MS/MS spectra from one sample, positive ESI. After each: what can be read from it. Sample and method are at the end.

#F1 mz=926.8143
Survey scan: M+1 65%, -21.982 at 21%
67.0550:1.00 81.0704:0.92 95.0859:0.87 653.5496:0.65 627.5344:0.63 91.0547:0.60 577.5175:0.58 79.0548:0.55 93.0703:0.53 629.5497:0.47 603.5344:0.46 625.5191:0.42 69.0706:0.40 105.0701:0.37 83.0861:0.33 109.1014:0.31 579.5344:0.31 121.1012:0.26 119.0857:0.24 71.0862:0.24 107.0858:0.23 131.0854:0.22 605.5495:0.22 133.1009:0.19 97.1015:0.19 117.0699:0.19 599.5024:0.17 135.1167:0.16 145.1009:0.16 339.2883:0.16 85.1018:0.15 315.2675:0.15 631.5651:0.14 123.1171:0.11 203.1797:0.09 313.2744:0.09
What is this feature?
Level 3: TG 56:5 | C59H104O6 | [M+NH4]+. Only the total of carbons and double bonds is known. Eluted at 16.3 min. Energy setting: 40.
Fragment ions: 653.5496 C43H73O4+ | 631.5651 C41H75O4+ | 629.5497 C41H73O4+ | 627.5344 C41H71O4+ | 625.5191 C41H69O4+ | 605.5495 C39H73O4+ | 603.5344 C39H71O4+ | 599.5024 C39H67O4+ | 579.5344 C37H71O4+ | 577.5175 C37H69O4+ | 315.2675 C22H35O+ | 313.2744 C19H37O3+ | 203.1797 C15H23+ | 145.1009 C11H13+ | 135.1167 C10H15+ | 133.1009 C10H13+ | 131.0854 C10H11+ | 123.1171 C9H15+ | 121.1012 C9H13+ | 119.0857 C9H11+ | 117.0699 C9H9+ | 109.1014 C8H13+ | 107.0858 C8H11+ | 105.0701 C8H9+ | 97.1015 C7H13+ | 95.0859 C7H11+ | 93.0703 C7H9+ | 91.0547 C7H7+ | 85.1018 C6H13+ | 83.0861 C6H11+ | 81.0704 C6H9+ | 79.0548 C6H7+ | 71.0862 C5H11+ | 69.0706 C5H9+ | 67.0550 C5H7+

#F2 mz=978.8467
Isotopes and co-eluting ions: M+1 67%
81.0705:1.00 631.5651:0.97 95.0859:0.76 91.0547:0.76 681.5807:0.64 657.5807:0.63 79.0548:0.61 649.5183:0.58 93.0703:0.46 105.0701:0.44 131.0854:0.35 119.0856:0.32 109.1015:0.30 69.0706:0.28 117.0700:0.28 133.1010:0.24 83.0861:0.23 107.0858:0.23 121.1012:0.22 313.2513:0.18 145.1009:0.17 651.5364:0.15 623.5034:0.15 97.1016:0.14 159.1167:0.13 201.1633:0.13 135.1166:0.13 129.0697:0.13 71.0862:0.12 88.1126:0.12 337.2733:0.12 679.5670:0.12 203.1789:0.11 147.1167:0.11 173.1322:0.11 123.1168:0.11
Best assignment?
Ion formula C63H112NO6+; adduct and structure open. Confidence 1.00. Eluted at 16.3 min. Energy setting: 40.
Fragment ions: 681.5807 C45H77O4+ | 679.5670 C45H75O4+ | 657.5807 C43H77O4+ | 651.5364 C43H71O4+ | 649.5183 C43H69O4+ | 631.5651 C41H75O4+ | 623.5034 C41H67O4+ | 337.2733 C21H37O3+ | 203.1789 C15H23+ | 201.1633 C15H21+ | 173.1322 C13H17+ | 159.1167 C12H15+ | 147.1167 C11H15+ | 145.1009 C11H13+ | 135.1166 C10H15+ | 133.1010 C10H13+ | 131.0854 C10H11+ | 129.0697 C10H9+ | 123.1168 C9H15+ | 121.1012 C9H13+ | 119.0856 C9H11+ | 117.0700 C9H9+ | 109.1015 C8H13+ | 107.0858 C8H11+ | 105.0701 C8H9+ | 97.1016 C7H13+ | 95.0859 C7H11+ | 93.0703 C7H9+ | 91.0547 C7H7+ | 83.0861 C6H11+ | 81.0705 C6H9+ | 79.0548 C6H7+ | 71.0862 C5H11+ | 69.0706 C5H9+

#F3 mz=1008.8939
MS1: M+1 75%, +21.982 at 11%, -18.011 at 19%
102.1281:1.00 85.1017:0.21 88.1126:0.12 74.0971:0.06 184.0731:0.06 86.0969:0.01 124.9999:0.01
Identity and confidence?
Ion formula C65H118NO6+; adduct and structure open. Confidence 0.95. Eluted at 16.1 min. Energy setting: 40.
Fragment ions: 85.1017 C6H13+

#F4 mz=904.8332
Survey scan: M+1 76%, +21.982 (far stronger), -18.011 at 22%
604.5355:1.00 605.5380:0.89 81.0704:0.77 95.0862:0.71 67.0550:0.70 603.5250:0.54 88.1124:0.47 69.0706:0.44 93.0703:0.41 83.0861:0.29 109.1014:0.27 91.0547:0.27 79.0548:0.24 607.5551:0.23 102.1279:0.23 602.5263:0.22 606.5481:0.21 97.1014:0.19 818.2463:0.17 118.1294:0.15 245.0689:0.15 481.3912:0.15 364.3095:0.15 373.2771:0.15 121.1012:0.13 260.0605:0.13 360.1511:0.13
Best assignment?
Ion formula C57H110NO6+; adduct and structure open. Class: Glycerolipids. Confidence 0.93. Eluted at 16.3 min. Energy setting: 40.
Fragment ions: 606.5481 C38H72NO4+ | 605.5380 C38H71NO4+• | 604.5355 C38H70NO4+ | 603.5250 C38H69NO4+• | 602.5263 C39H70O4+• | 481.3912 C29H53O5+ | 121.1012 C9H13+ | 109.1014 C8H13+ | 97.1014 C7H13+ | 95.0862 C7H11+ | 93.0703 C7H9+ | 91.0547 C7H7+ | 83.0861 C6H11+ | 81.0704 C6H9+ | 79.0548 C6H7+ | 69.0706 C5H9+ | 67.0550 C5H7+

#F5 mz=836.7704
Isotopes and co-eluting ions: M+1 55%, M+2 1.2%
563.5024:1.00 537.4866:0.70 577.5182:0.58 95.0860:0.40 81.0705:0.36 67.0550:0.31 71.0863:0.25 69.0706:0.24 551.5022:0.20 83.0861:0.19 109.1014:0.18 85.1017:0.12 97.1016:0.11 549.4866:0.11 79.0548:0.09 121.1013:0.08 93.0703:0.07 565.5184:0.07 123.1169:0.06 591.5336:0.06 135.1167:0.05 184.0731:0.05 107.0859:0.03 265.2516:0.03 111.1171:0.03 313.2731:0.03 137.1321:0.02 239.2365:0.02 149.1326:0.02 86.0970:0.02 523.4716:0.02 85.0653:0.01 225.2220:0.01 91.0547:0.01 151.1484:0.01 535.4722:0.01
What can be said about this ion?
Lipid: TG 49:1 (C52H98O6, [M+NH4]+). Only the total of carbons and double bonds is known. Eluted at 16.2 min. Energy setting: 40.
Fragment ions: 591.5336 C38H71O4+ | 577.5182 C37H69O4+ | 565.5184 C36H69O4+ | 563.5024 C36H67O4+ | 551.5022 C35H67O4+ | 549.4866 C35H65O4+ | 537.4866 C34H65O4+ | 135.1167 C10H15+ | 123.1169 C9H15+ | 121.1013 C9H13+ | 109.1014 C8H13+ | 97.1016 C7H13+ | 95.0860 C7H11+ | 93.0703 C7H9+ | 85.1017 C6H13+ | 83.0861 C6H11+ | 81.0705 C6H9+ | 79.0548 C6H7+ | 71.0863 C5H11+ | 69.0706 C5H9+ | 67.0550 C5H7+

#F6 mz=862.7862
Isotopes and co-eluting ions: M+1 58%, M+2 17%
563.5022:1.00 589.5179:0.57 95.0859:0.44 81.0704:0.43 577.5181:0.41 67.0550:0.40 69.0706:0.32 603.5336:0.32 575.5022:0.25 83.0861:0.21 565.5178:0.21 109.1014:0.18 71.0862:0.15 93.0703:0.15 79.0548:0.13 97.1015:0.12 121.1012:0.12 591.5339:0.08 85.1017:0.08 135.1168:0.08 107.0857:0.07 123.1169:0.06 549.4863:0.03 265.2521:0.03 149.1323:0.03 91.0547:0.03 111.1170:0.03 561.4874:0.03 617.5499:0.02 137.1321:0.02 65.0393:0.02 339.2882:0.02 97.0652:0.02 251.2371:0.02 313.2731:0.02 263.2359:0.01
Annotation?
triacylglycerol; TG 51:2; C54H100O6; [M+NH4]+. Eluted at 16.2 min. Energy setting: 40.
Fragment ions: 603.5336 C39H71O4+ | 591.5339 C38H71O4+ | 589.5179 C38H69O4+ | 577.5181 C37H69O4+ | 575.5022 C37H67O4+ | 565.5178 C36H69O4+ | 563.5022 C36H67O4+ | 135.1168 C10H15+ | 123.1169 C9H15+ | 121.1012 C9H13+ | 109.1014 C8H13+ | 107.0857 C8H11+ | 97.1015 C7H13+ | 95.0859 C7H11+ | 93.0703 C7H9+ | 85.1017 C6H13+ | 83.0861 C6H11+ | 81.0704 C6H9+ | 79.0548 C6H7+ | 71.0862 C5H11+ | 69.0706 C5H9+ | 67.0550 C5H7+

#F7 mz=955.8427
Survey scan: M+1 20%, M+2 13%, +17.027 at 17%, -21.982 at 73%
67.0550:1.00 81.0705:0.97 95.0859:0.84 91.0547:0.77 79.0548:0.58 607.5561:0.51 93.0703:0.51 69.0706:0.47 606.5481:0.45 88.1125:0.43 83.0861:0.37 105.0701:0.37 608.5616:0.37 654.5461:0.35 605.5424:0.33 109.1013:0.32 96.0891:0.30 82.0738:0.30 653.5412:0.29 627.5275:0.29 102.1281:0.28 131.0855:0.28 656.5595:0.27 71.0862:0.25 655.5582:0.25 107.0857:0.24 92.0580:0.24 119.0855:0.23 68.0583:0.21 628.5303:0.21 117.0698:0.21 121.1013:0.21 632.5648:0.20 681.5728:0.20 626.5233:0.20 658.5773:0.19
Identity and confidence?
Ion formula C60H111N2O6+; adduct and structure open. Another ion of the same compound would help confirm this. Confidence 0.91. Eluted at 16.3 min. Energy setting: 40.
Fragment ions: 681.5728 C44H75NO4+• | 658.5773 C42H76NO4+ | 656.5595 C42H74NO4+ | 655.5582 C42H73NO4+• | 654.5461 C42H72NO4+ | 653.5412 C42H71NO4+• | 632.5648 C40H74NO4+ | 628.5303 C40H70NO4+ | 627.5275 C40H69NO4+• | 608.5616 C38H74NO4+ | 607.5561 C41H71N2O+ | 606.5481 C38H72NO4+ | 605.5424 C38H71NO4+• | 131.0855 C10H11+ | 121.1013 C9H13+ | 119.0855 C9H11+ | 117.0698 C9H9+ | 109.1013 C8H13+ | 107.0857 C8H11+ | 105.0701 C8H9+ | 102.1281 C6H16N+ | 95.0859 C7H11+ | 93.0703 C7H9+ | 91.0547 C7H7+ | 88.1125 C5H14N+ | 83.0861 C6H11+ | 81.0705 C6H9+ | 79.0548 C6H7+ | 71.0862 C5H11+ | 69.0706 C5H9+ | 67.0550 C5H7+

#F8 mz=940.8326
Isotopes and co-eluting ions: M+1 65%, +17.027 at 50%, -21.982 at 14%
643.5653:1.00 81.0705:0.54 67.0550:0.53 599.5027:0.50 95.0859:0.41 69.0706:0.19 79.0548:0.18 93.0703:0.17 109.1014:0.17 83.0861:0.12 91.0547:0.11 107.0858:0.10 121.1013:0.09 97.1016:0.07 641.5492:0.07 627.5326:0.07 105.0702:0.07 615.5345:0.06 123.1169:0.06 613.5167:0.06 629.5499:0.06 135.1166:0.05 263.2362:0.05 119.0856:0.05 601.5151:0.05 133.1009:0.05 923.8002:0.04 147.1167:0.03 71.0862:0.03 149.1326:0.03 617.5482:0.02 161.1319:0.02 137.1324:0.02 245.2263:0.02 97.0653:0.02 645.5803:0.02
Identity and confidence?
[M+NH4]+ of TG 57:5, C60H106O6 (rule-based lipid annotation). Only the total of carbons and double bonds is known. Eluted at 16.3 min. Energy setting: 40.
Fragment ions: 643.5653 C42H75O4+ | 641.5492 C42H73O4+ | 629.5499 C41H73O4+ | 615.5345 C40H71O4+ | 599.5027 C39H67O4+ | 263.2362 C18H31O+ | 135.1166 C10H15+ | 133.1009 C10H13+ | 123.1169 C9H15+ | 121.1013 C9H13+ | 119.0856 C9H11+ | 109.1014 C8H13+ | 107.0858 C8H11+ | 105.0702 C8H9+ | 97.1016 C7H13+ | 95.0859 C7H11+ | 93.0703 C7H9+ | 91.0547 C7H7+ | 83.0861 C6H11+ | 81.0705 C6H9+ | 79.0548 C6H7+ | 69.0706 C5H9+ | 67.0550 C5H7+

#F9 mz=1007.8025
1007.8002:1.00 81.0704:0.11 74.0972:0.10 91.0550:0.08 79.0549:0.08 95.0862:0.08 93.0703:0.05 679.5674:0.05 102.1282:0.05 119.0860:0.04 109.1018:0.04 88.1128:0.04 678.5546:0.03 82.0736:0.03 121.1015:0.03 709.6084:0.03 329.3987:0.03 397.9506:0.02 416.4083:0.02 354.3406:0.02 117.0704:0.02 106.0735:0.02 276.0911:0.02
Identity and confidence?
Ion formula probably C65H108NaO6+. Eluted at 16.2 min. Energy setting: 40.
Fragment ions: 1007.8002 C65H108NaO6+ (precursor) | 709.6084 C45H82NaO4+ | 678.5546 C43H75NaO4+• | 121.1015 C9H13+ | 119.0860 C9H11+ | 117.0704 C9H9+ | 109.1018 C8H13+ | 95.0862 C7H11+ | 93.0703 C7H9+ | 91.0550 C7H7+ | 81.0704 C6H9+ | 79.0549 C6H7+

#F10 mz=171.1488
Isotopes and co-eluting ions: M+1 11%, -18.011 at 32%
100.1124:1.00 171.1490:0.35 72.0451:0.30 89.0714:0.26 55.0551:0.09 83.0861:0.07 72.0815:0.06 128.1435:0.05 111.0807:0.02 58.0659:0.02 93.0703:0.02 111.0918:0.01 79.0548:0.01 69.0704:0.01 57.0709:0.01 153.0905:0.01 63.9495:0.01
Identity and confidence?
Likely formula C9H18N2O ([M+H]+, ion C9H19N2O+). Confidence 0.89. Eluted at 16.2 min. Energy setting: 40.
Fragment ions: 171.1490 C9H19N2O+ (precursor) | 128.1435 C8H18N+ (loss of HNCO) | 100.1124 C6H14N+ (loss of C3H5NO) | 89.0714 C3H9N2O+ (loss of C6H10) | 83.0861 C6H11+ (loss of C3H8N2O) | 72.0815 C4H10N+ (loss of C5H9NO) | 72.0451 C3H6NO+ (loss of C6H13N) | 55.0551 C4H7+

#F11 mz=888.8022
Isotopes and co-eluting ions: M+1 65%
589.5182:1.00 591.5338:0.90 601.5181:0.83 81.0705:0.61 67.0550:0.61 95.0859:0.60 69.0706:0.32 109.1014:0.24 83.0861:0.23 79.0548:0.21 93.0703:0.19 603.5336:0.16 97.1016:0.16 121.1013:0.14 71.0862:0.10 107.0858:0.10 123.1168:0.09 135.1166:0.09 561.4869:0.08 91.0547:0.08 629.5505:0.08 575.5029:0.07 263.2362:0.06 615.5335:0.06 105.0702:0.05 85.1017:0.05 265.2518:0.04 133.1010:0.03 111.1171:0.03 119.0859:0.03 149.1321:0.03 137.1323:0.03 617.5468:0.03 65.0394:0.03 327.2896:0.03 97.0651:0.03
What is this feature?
Lipid: TG 53:3 (C56H102O6, [M+NH4]+). Eluted at 16.2 min. Energy setting: 40.
Fragment ions: 629.5505 C41H73O4+ | 615.5335 C40H71O4+ | 603.5336 C39H71O4+ | 601.5181 C39H69O4+ | 591.5338 C38H71O4+ | 589.5182 C38H69O4+ | 575.5029 C37H67O4+ | 561.4869 C36H65O4+ | 265.2518 C18H33O+ | 263.2362 C18H31O+ | 135.1166 C10H15+ | 123.1168 C9H15+ | 121.1013 C9H13+ | 109.1014 C8H13+ | 107.0858 C8H11+ | 105.0702 C8H9+ | 97.1016 C7H13+ | 95.0859 C7H11+ | 93.0703 C7H9+ | 91.0547 C7H7+ | 85.1017 C6H13+ | 83.0861 C6H11+ | 81.0705 C6H9+ | 79.0548 C6H7+ | 71.0862 C5H11+ | 69.0706 C5H9+ | 67.0550 C5H7+

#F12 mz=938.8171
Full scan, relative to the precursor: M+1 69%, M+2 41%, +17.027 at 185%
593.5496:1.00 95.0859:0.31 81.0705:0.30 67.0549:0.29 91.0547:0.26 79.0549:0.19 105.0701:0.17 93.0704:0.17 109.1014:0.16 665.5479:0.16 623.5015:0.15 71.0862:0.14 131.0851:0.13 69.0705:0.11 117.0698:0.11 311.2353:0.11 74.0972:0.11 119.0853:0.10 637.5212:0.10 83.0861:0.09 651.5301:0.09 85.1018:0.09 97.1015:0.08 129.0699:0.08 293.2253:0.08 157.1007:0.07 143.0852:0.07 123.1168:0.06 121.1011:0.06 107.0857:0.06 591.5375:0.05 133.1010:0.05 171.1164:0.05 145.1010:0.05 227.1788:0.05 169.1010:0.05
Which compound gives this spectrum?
Ion formula C60H108NO6+; adduct and structure open. Class: Glycerolipids. Confidence 0.99. Eluted at 16.3 min. Energy setting: 40.
Fragment ions: 637.5212 C42H69O4+ | 623.5015 C41H67O4+ | 593.5496 C38H73O4+ | 591.5375 C38H71O4+ | 227.1788 C17H23+ | 171.1164 C13H15+ | 169.1010 C13H13+ | 157.1007 C12H13+ | 145.1010 C11H13+ | 143.0852 C11H11+ | 133.1010 C10H13+ | 131.0851 C10H11+ | 129.0699 C10H9+ | 123.1168 C9H15+ | 121.1011 C9H13+ | 119.0853 C9H11+ | 117.0698 C9H9+ | 109.1014 C8H13+ | 107.0857 C8H11+ | 105.0701 C8H9+ | 97.1015 C7H13+ | 95.0859 C7H11+ | 93.0704 C7H9+ | 91.0547 C7H7+ | 85.1018 C6H13+ | 83.0861 C6H11+ | 81.0705 C6H9+ | 79.0549 C6H7+ | 71.0862 C5H11+ | 69.0705 C5H9+ | 67.0549 C5H7+

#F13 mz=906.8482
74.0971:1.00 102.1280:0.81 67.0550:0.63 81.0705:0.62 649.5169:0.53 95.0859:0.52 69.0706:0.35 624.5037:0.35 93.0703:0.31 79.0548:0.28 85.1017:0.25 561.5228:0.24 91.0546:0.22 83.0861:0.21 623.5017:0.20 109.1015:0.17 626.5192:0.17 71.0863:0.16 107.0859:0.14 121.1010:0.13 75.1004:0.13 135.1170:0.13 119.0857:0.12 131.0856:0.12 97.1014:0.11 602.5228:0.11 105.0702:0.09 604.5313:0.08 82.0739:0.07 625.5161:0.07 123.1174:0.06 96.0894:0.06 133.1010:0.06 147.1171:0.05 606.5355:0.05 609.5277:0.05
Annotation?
Ion formula C57H112NO6+; adduct and structure open. Class: Glycerolipids. Confidence 0.93. Eluted at 16.1 min. Energy setting: 40.
Fragment ions: 561.5228 C37H69O3+ | 147.1171 C11H15+ | 135.1170 C10H15+ | 133.1010 C10H13+ | 131.0856 C10H11+ | 123.1174 C9H15+ | 121.1010 C9H13+ | 119.0857 C9H11+ | 109.1015 C8H13+ | 107.0859 C8H11+ | 105.0702 C8H9+ | 97.1014 C7H13+ | 95.0859 C7H11+ | 93.0703 C7H9+ | 91.0546 C7H7+ | 85.1017 C6H13+ | 83.0861 C6H11+ | 81.0705 C6H9+ | 79.0548 C6H7+ | 71.0863 C5H11+ | 69.0706 C5H9+ | 67.0550 C5H7+

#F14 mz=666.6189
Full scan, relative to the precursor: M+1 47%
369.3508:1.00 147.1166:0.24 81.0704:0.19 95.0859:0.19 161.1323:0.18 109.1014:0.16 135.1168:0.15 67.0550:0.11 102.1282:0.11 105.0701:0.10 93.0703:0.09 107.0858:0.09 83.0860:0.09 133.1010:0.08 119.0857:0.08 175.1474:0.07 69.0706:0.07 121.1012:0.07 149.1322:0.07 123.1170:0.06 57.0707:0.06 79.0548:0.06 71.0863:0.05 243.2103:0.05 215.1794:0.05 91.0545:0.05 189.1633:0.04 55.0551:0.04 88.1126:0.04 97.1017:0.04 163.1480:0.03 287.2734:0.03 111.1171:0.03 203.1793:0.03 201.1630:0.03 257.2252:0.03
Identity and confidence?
Ion formula C45H80NO2+; adduct and structure open. Class: Steroids and steroid derivatives. Confidence 1.00. Eluted at 16.3 min. Energy setting: 40.
Fragment ions: 369.3508 C27H45+ | 243.2103 C18H27+ | 215.1794 C16H23+ | 189.1633 C14H21+ | 161.1323 C12H17+ | 149.1322 C11H17+ | 147.1166 C11H15+ | 135.1168 C10H15+ | 133.1010 C10H13+ | 123.1170 C9H15+ | 121.1012 C9H13+ | 119.0857 C9H11+ | 109.1014 C8H13+ | 107.0858 C8H11+ | 105.0701 C8H9+ | 95.0859 C7H11+ | 93.0703 C7H9+ | 91.0545 C7H7+ | 83.0860 C6H11+ | 81.0704 C6H9+ | 79.0548 C6H7+ | 71.0863 C5H11+ | 69.0706 C5H9+ | 67.0550 C5H7+ | 57.0707 C4H9+ | 55.0551 C4H7+

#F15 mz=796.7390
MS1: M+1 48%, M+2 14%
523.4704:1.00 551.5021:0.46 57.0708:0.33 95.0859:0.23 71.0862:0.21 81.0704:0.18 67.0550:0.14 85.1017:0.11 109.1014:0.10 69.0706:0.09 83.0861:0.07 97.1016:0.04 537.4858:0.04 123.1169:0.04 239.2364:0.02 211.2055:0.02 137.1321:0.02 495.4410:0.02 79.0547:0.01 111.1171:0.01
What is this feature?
[M+NH4]+ of TG 46:0, C49H94O6 (rule-based lipid annotation). Eluted at 16.1 min. Energy setting: 40.
Fragment ions: 551.5021 C35H67O4+ | 109.1014 C8H13+ | 97.1016 C7H13+ | 95.0859 C7H11+ | 85.1017 C6H13+ | 83.0861 C6H11+ | 81.0704 C6H9+ | 71.0862 C5H11+ | 69.0706 C5H9+ | 67.0550 C5H7+ | 57.0708 C4H9+

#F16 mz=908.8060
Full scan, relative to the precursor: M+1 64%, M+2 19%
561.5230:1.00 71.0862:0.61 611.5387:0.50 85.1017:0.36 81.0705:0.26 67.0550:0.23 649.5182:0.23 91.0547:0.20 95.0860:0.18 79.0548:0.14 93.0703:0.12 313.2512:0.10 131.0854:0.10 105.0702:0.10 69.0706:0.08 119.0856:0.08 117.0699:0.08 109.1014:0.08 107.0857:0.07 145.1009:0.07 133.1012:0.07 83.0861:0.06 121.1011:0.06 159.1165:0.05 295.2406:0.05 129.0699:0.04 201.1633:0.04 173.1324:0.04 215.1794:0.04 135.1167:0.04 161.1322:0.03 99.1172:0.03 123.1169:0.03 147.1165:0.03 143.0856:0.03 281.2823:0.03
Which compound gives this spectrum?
Likely formula C59H102O5 ([M+NH4]+, ion C59H106NO5+). Class: Glycerolipids. Confidence 0.99. Eluted at 16.2 min. Energy setting: 40.
Fragment ions: 611.5387 C41H71O3+ | 561.5230 C37H69O3+ | 201.1633 C15H21+ | 173.1324 C13H17+ | 159.1165 C12H15+ | 145.1009 C11H13+ | 133.1012 C10H13+ | 131.0854 C10H11+ | 129.0699 C10H9+ | 121.1011 C9H13+ | 119.0856 C9H11+ | 117.0699 C9H9+ | 109.1014 C8H13+ | 107.0857 C8H11+ | 105.0702 C8H9+ | 95.0860 C7H11+ | 93.0703 C7H9+ | 91.0547 C7H7+ | 85.1017 C6H13+ | 83.0861 C6H11+ | 81.0705 C6H9+ | 79.0548 C6H7+ | 71.0862 C5H11+ | 69.0706 C5H9+ | 67.0550 C5H7+

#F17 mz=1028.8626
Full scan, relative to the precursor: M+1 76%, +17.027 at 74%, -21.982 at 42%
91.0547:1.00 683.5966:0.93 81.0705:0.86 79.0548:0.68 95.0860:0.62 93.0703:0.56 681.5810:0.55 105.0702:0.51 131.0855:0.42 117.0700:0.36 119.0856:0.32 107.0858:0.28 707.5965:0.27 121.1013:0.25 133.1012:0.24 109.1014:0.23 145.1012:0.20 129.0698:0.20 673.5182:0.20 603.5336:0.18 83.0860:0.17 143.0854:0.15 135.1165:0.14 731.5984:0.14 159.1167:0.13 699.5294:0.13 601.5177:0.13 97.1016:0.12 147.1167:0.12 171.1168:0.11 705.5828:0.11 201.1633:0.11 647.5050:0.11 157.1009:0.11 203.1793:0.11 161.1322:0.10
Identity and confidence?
Ion formula probably C67H114NO6+. Eluted at 16.2 min. Energy setting: 40.
Fragment ions: 731.5984 C49H79O4+ | 707.5965 C47H79O4+ | 705.5828 C47H77O4+ | 683.5966 C45H79O4+ | 681.5810 C45H77O4+ | 673.5182 C45H69O4+ | 647.5050 C43H67O4+ | 603.5336 C39H71O4+ | 601.5177 C39H69O4+ | 203.1793 C15H23+ | 201.1633 C15H21+ | 171.1168 C13H15+ | 161.1322 C12H17+ | 159.1167 C12H15+ | 157.1009 C12H13+ | 147.1167 C11H15+ | 145.1012 C11H13+ | 143.0854 C11H11+ | 135.1165 C10H15+ | 133.1012 C10H13+ | 131.0855 C10H11+ | 129.0698 C10H9+ | 121.1013 C9H13+ | 119.0856 C9H11+ | 117.0700 C9H9+ | 109.1014 C8H13+ | 107.0858 C8H11+ | 105.0702 C8H9+ | 97.1016 C7H13+ | 95.0860 C7H11+ | 93.0703 C7H9+ | 91.0547 C7H7+ | 83.0860 C6H11+ | 81.0705 C6H9+ | 79.0548 C6H7+

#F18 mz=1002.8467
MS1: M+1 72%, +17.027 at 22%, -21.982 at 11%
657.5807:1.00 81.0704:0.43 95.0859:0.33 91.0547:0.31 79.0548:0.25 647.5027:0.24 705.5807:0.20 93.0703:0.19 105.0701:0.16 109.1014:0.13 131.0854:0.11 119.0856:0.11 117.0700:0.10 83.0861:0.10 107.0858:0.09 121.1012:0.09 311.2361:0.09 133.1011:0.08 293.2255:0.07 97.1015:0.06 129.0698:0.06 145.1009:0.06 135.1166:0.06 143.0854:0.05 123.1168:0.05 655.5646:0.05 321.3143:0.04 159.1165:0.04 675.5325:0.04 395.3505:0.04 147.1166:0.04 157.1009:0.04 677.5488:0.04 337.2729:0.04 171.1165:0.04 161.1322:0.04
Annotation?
Level 3: TG 62:9 | C65H108O6 | [M+NH4]+. Sum composition; the individual chains are not resolved. Eluted at 16.2 min. Energy setting: 40.
Fragment ions: 705.5807 C47H77O4+ | 677.5488 C45H73O4+ | 657.5807 C43H77O4+ | 655.5646 C43H75O4+ | 647.5027 C43H67O4+ | 337.2729 C21H37O3+ | 321.3143 C22H41O+ | 311.2361 C22H31O+ | 293.2255 C22H29+ | 159.1165 C12H15+ | 157.1009 C12H13+ | 147.1166 C11H15+ | 145.1009 C11H13+ | 143.0854 C11H11+ | 135.1166 C10H15+ | 133.1011 C10H13+ | 131.0854 C10H11+ | 129.0698 C10H9+ | 123.1168 C9H15+ | 121.1012 C9H13+ | 119.0856 C9H11+ | 117.0700 C9H9+ | 109.1014 C8H13+ | 107.0858 C8H11+ | 105.0701 C8H9+ | 97.1015 C7H13+ | 95.0859 C7H11+ | 93.0703 C7H9+ | 91.0547 C7H7+ | 83.0861 C6H11+ | 81.0704 C6H9+ | 79.0548 C6H7+

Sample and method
Organism: Mus musculus
MS platform: Thermo Q Exactive Plus Orbitrap
Sample: genotype: Fgf21 floxed control (wild type); treatment: sham surgery (control); material: heart; time: 3 days post-surgery; method: positive ion mode, reversed phase C18; timepoint: 3 Days
Study: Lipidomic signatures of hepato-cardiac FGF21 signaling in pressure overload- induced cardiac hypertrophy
